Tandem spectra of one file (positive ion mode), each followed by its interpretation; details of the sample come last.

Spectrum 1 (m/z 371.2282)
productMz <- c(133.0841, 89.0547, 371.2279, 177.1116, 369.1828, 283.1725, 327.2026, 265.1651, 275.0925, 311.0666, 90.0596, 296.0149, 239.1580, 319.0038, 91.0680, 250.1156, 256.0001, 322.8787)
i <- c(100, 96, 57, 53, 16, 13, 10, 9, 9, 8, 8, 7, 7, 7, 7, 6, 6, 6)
Composition C16H35O9+; not identified further. Retention time: 144 s.
Peak assignments: 371.2279: C16H35O9+ (precursor); 327.2026: C14H31O8+ loss of C2H4O; 283.1725: C12H27O7+ loss of C4H8O2; 265.1651: C12H25O6+; 177.1116: C8H17O4+; 133.0841: C6H13O3+

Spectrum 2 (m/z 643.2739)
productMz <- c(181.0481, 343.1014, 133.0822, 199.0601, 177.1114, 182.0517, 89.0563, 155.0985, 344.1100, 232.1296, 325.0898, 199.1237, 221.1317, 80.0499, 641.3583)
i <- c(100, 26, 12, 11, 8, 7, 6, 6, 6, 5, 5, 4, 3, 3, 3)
C34H43O12+; most likely C34H42O12 as [M+H]+. No structure assigned. Likely class: Tannins. Retention time: 199 s.
Peak assignments: 343.1014: C15H19O9+; 325.0898: C15H17O8+; 199.0601: C9H11O5+; 181.0481: C9H9O4+; 177.1114: C8H17O4+
Possible structures for C34H42O12 [M+H]+ (probability): COc1cc(C(=O)OCC2OC(OC(CCCCc3ccc(O)cc3)CCc3ccc(O)cc3)C(O)C(O)C2O)cc(OC)c1O (in silico): 19%; none of these: 81%

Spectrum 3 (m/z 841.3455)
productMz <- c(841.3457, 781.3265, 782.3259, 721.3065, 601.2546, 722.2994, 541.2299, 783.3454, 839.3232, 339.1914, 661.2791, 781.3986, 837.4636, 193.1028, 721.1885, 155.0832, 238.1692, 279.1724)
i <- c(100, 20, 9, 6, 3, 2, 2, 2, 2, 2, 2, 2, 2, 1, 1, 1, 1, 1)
No confident match or formula. Retention time: 238 s.

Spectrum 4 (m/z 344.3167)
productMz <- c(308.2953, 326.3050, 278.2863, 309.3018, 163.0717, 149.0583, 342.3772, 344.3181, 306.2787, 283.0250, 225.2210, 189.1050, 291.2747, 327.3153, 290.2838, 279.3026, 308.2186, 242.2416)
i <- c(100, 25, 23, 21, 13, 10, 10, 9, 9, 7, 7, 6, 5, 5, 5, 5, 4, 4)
C20H42NO3+; most likely C20H41NO3 as [M+H]+. No structure assigned. Retention time: 255 s.
Peak assignments: 344.3181: C20H42NO3+ (precursor); 326.3050: C20H40NO2+ loss of H2O; 308.2953: C20H38NO+ loss of 2 H2O; 290.2838: C20H36N+ loss of 3 H2O; 225.2210: C15H29O+

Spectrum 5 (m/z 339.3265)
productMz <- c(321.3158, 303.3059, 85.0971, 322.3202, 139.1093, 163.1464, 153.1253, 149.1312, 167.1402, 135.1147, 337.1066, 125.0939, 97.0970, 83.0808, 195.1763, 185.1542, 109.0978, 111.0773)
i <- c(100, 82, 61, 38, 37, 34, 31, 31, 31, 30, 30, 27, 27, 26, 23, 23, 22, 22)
Composition C22H43O2+; not identified further. Retention time: 327 s.
Peak assignments: 321.3158: C22H41O+ loss of H2O; 303.3059: C22H39+ loss of 2 H2O; 185.1542: C11H21O2+; 163.1464: C12H19+; 153.1253: C10H17O+; 149.1312: C11H17+; 135.1147: C10H15+; 125.0939: C8H13O+

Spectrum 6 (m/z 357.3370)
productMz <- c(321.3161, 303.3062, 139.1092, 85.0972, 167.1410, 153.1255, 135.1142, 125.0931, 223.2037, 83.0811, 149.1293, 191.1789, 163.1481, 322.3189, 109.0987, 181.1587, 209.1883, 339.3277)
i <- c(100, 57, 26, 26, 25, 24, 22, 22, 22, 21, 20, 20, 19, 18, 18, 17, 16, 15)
C22H45O3+; most likely C22H44O3 as [M+H]+. No structure assigned. Retention time: 327 s.
Peak assignments: 339.3277: C22H43O2+ loss of H2O; 321.3161: C22H41O+ loss of 2 H2O; 303.3062: C22H39+ loss of 3 H2O; 191.1789: C14H23+; 181.1587: C12H21O+; 167.1410: C11H19O+; 163.1481: C12H19+; 153.1255: C10H17O+

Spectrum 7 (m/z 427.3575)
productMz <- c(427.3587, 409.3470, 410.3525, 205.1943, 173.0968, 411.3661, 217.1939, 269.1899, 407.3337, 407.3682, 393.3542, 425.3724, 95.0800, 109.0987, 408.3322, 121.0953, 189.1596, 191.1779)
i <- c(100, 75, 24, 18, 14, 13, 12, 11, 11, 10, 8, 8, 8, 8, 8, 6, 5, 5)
Composition C29H47O2+; not identified further. Retention time: 373 s.
Peak assignments: 427.3587: C29H47O2+ (precursor); 409.3470: C29H45O+ loss of H2O; 269.1899: C19H25O+; 217.1939: C16H25+; 205.1943: C15H25+; 191.1779: C14H23+; 173.0968: C12H13O+

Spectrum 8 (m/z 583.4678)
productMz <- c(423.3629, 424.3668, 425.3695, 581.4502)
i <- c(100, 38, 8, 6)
Composition C38H63O4+; not identified further. Retention time: 381 s.
Peak assignments: 423.3629: C30H47O+

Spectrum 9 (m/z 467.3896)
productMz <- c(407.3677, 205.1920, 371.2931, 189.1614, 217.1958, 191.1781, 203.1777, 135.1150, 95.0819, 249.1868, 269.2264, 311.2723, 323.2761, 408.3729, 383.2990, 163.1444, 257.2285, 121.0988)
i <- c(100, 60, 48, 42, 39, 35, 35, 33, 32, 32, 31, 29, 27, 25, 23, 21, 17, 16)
Composition C32H51O2+; not identified further. Retention time: 389 s.
Peak assignments: 407.3677: C30H47+ loss of C2H4O2; 371.2931: C25H39O2+ loss of C7H12; 311.2723: C23H35+; 269.2264: C20H29+; 217.1958: C16H25+; 205.1920: C15H25+; 203.1777: C15H23+; 191.1781: C14H23+; 189.1614: C14H21+; 135.1150: C10H15+
Possible structures (probability): CC(=O)OC1CCC2(C)C(CCC3(C)C2CCC2C4C5OCC4(CCC5(C)C)CCC23C)C1(C)C as [M+H-H2O]+: 19%; C=C(C)C1CCC=C2CCC3(C)C(CCC4C5(C)CCC(OC(C)=O)C(C)(C)C5CCC43C)C21 as [M+H]+: 8%; none of these: 73%

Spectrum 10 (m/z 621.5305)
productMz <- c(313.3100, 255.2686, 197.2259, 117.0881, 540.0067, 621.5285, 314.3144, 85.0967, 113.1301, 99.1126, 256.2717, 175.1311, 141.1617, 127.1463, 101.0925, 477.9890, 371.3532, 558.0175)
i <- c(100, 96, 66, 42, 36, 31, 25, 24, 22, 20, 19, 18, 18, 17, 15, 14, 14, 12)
C35H73O8+; most likely C35H72O8 as [M+H]+. No structure assigned. Likely class: Organooxygen compounds. Retention time: 397 s.
Peak assignments: 621.5285: C35H73O8+ (precursor); 371.3532: C23H47O3+; 313.3100: C20H41O2+; 255.2686: C17H35O+; 197.2259: C14H29+; 175.1311: C9H19O3+; 141.1617: C10H21+; 127.1463: C9H19+
Possible structures for C35H72O8 [M+H]+ (probability): CCCCCCCCCCCCCCOCC(C)OCC(C)OCC(C)OCC(C)OCC(C)OCC(C)OCC(C)O (in silico): 14%; none of these: 86%

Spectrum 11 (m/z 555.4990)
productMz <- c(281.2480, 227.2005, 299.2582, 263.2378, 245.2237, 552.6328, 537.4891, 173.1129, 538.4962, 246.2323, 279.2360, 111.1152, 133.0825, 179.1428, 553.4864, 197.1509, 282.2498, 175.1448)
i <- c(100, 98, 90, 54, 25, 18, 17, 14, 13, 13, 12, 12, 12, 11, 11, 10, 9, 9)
Best ion formula, uncertain: C34H67O5+. Retention time: 419 s.
Peak assignments: 537.4891: C34H65O4+ loss of H2O; 299.2582: C18H35O3+; 281.2480: C18H33O2+; 263.2378: C18H31O+; 245.2237: C18H29+; 227.2005: C14H27O2+; 197.1509: C12H21O2+; 179.1428: C12H19O+; 111.1152: C8H15+

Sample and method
Species: Homo sapiens
Mass spectrometer: maXis
Clinical group: healthy
Material: skin
Data set: DrugMetabolism
